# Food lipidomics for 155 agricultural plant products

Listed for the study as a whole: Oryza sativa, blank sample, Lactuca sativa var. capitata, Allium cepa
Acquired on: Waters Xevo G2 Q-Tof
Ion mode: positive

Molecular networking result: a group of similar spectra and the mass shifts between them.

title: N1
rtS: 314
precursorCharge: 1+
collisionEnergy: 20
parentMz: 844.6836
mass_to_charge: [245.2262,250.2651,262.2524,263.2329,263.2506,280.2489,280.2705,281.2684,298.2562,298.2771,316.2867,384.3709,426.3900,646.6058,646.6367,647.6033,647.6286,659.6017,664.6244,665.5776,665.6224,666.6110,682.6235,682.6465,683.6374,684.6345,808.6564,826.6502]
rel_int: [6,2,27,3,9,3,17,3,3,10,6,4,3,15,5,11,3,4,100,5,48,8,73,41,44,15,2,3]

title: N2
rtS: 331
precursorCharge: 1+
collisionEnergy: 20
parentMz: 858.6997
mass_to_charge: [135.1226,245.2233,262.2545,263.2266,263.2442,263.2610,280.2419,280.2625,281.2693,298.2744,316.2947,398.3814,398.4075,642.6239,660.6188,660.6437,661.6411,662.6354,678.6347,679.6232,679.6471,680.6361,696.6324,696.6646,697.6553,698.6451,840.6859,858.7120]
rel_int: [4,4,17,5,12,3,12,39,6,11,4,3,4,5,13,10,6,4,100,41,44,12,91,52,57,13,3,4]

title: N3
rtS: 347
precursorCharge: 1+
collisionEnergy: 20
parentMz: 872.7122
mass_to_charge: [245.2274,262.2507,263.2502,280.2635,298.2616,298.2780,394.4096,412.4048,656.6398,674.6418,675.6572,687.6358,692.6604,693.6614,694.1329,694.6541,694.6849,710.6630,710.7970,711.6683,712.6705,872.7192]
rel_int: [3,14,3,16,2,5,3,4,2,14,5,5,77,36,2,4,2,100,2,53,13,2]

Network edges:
N2 vs N1: delta m/z 14.0161, +CH2
N3 vs N1: delta m/z 28.0286, +C2H4

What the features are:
N2: Lipid HexCer 43:1;O4 (C49H95NO10, [M+H]+); chains and positions are not fixed.
N1: Likely formula C48H93NO10 ([M+H]+, ion C48H94NO10+).
N3: Likely formula C50H97NO10 ([M+H]+, ion C50H98NO10+). (p = 0.98)
